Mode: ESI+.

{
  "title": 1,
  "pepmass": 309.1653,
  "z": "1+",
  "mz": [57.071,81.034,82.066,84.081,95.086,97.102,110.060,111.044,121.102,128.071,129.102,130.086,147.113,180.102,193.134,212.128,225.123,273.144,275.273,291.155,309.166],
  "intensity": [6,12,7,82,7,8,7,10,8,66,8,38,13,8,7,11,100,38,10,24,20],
  "label": ["","C5H5O+","C5H8N+","C5H10N+","","","C6H8NO+","C6H7O2+","","C6H10NO2+","","C6H12NO2+","C6H15N2O2+","C10H14NO2+","C11H17N2O+","C11H18NO3+ loss of CH7NO4","C11H17N2O3+ loss of CH8O4","C12H21N2O5+ loss of 2 H2O","","C12H23N2O6+ loss of H2O","C12H25N2O7+ precursor"]
}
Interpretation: Tentative: fructosyl-lysine (C12H24N2O7, [M+H]+), NC(CCCCNCC(=O)C(O)C(O)C(O)CO)C(=O)O, or a close isomer. Class: Organic acids and derivatives > Carboxylic acids and derivatives. tR 15.4 min. CE 35.

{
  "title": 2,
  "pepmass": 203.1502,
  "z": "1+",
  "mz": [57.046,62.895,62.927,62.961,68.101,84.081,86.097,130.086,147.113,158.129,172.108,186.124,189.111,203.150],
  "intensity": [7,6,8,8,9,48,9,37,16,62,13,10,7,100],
  "label": ["C2H5N2+","","","","","C5H10N+","C5H12N+","C6H12NO2+ loss of C2H7N3","C6H15N2O2+ loss of C2H4N2","C7H16N3O+ loss of CH3NO","C7H14N3O2+ loss of CH5N","C8H16N3O2+ loss of NH3","","C8H19N4O2+ precursor"]
}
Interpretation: The ion is C8H19N4O2+. Class: Carboxylic acids and derivatives. tR 15.4 min. CE 35.

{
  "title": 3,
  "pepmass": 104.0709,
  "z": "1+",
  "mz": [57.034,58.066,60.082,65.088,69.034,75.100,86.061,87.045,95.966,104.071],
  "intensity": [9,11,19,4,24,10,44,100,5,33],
  "label": ["C3H5O+ loss of CH5NO","C3H8N+ loss of CH2O2","C3H10N+ loss of CO2","","C4H5O+ loss of H2O + NH3","","C4H8NO+ loss of H2O","C4H7O2+ loss of NH3","","C4H10NO2+ precursor"]
}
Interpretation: Likely formula C4H9NO2 ([M+H]+, ion C4H10NO2+). tR 15.4 min. CE 35.
Chance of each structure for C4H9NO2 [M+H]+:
0.36 gamma-Aminobutyric acid, NCCCC(=O)O
0.64 none of these

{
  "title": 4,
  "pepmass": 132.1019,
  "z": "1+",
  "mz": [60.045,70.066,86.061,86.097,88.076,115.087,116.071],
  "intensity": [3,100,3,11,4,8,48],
  "label": ["","C4H8N+ loss of C2H6O2","","C5H12N+ loss of CH2O2","","","C5H10NO2+ loss of CH4"]
}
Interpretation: Likely formula C6H13NO2 ([M+H]+, ion C6H14NO2+). tR 15.4 min. CE 35.
Chance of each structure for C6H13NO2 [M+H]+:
0.13 Leucine, CC(C)CC(N)C(=O)O
0.87 none of these

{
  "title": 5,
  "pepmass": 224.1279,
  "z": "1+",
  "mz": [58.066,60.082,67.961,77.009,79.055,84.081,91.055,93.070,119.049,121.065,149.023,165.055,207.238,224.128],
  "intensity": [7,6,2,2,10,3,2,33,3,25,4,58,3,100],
  "label": ["C3H8N+","C3H10N+","","","C6H7+","C5H10N+","C7H7+","C7H9+","C8H7O+","C8H9O+","","C9H9O3+ loss of C3H9N","","C12H18NO3+ precursor"]
}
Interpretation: The ion is C12H18NO3+. tR 15.4 min. CE 35.

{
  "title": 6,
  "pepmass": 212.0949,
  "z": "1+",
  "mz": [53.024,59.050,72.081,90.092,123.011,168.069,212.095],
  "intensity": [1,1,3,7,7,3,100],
  "label": ["","C3H7O+","C4H10N+","C4H12NO+","C3H7O3S+ loss of C4H11NO","C5H14NO3S+ loss of C2H4O","C7H18NO4S+ precursor"]
}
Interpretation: The ion is C7H18NO4S+. Class: Organic sulfonic acids and derivatives. tR 15.4 min. CE 35.

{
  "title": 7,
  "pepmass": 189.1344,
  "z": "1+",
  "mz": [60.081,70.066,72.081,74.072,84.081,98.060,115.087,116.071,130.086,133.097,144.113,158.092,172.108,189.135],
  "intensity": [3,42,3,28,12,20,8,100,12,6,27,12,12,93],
  "label": ["","C4H8N+","C4H10N+","","","","C5H11N2O+ loss of C2H6N2O","C5H10NO2+ loss of C2H7N3","","C5H13N2O2+ loss of C2H4N2","C6H14N3O+ loss of CH3NO","C6H12N3O2+ loss of CH5N","C7H14N3O2+ loss of NH3","C7H17N4O2+ precursor"]
}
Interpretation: Targinine, C7H16N4O2, [M+H]+, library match (level 2). SMILES CNC(=N)NCCCC(N)C(=O)O. Class: Organic acids and derivatives > Carboxylic acids and derivatives. tR 15.4 min. CE 35.

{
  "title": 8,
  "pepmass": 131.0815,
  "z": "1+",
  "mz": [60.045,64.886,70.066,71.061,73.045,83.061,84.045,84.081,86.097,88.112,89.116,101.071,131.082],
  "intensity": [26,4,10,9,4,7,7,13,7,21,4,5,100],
  "label": ["C2H6NO+ loss of C3H5NO","","C4H8N+ loss of CH3NO2","C3H7N2+ loss of C2H4O2","","C4H7N2+ loss of CH4O2","C4H6NO+ loss of CH5NO","","","","","C4H9N2O+ loss of CH2O","C5H11N2O2+ precursor"]
}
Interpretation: The ion is C5H11N2O2+. tR 15.4 min. CE 35.

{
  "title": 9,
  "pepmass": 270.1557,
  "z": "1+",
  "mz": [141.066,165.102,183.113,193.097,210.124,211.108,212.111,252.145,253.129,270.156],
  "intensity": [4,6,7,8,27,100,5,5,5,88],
  "label": ["","C9H13N2O+","C9H15N2O2+ loss of C2H5N3O","C10H13N2O2+ loss of CH7N3O","C10H16N3O2+ loss of CH4N2O","C10H15N2O3+ loss of CH5N3","","C11H18N5O2+ loss of H2O","C11H17N4O3+ loss of NH3","C11H20N5O3+ precursor"]
}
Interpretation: Likely formula C11H19N5O3 ([M+H]+, ion C11H20N5O3+). Class: Carboxylic acids and derivatives. tR 15.4 min. CE 35.

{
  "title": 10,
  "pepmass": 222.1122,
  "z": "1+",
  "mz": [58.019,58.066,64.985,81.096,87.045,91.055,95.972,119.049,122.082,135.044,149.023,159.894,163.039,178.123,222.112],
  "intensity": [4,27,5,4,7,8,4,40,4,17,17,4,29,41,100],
  "label": ["","C3H8N+","","","C4H7O2+","C7H7+","","C8H7O+","C4H12NO3+","C8H7O2+ loss of C4H9NO","C8H5O3+ loss of C4H11N","","C9H7O3+ loss of C3H9N","C11H16NO+ loss of CO2","C12H16NO3+ precursor"]
}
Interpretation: The ion is C12H16NO3+. tR 15.4 min. CE 35.
Chance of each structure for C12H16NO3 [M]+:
0.09 C[N+](C)(C)CC(=O)c1ccc(C(=O)O)cc1 (in silico)
0.07 C[N+](C)(C)C(C(=O)O)C(=O)c1ccccc1 (in silico)
0.84 none of these

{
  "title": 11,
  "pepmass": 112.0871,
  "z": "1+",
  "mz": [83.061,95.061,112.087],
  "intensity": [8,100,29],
  "label": ["C4H7N2+ loss of CH3N","C5H7N2+ loss of NH3","C5H10N3+ precursor"]
}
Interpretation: Histamine, NCCc1c[nH]cn1; C5H9N3, [M+H]+. No standard was run. Class: Organonitrogen compounds. tR 15.5 min. CE 35.
Chance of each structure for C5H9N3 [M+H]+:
0.97 Histamine, NCCc1c[nH]cn1
0.03 none of these

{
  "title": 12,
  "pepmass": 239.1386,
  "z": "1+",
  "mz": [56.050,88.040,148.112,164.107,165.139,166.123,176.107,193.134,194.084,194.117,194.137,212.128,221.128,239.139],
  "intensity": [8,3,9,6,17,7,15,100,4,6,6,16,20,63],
  "label": ["C3H6N+","","C10H14N+ loss of C2H5NO3","C10H14NO+ loss of C2H5NO2","C10H17N2+ loss of C2H2O3","C10H16NO+ loss of C2H3NO2","C11H14NO+ loss of CH5NO2","C11H17N2O+ loss of CH2O2","","C11H16NO2+ loss of CH3NO","","C11H18NO3+ loss of HCN","C12H17N2O2+ loss of H2O","C12H19N2O3+ precursor"]
}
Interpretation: The ion is C12H19N2O3+. Class: Carboxylic acids and derivatives. tR 15.5 min. CE 35.
Chance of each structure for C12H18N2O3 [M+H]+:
0.04 O=C(O)C1C2CNCC(C2)C2CCCC(=O)N21
0.04 2-amino-6-(2-formyl-5-methylpyrrol-1-yl)hexanoic acid, Cc1ccc(C=O)n1CCCCC(N)C(=O)O (in silico)
0.03 O=C(O)C1CC2(CN1)CC1(CCCC1)NC2=O
0.89 none of these

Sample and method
Organism: Bacteroides fragilis
Instrument: Thermo Q-Exactive HF
Treatment: 13C-labelled inulin tracer
Time: 24 h
Method: HILIC-HRMS
Material: microbial cells
Strain: ATCC 25285
Sample: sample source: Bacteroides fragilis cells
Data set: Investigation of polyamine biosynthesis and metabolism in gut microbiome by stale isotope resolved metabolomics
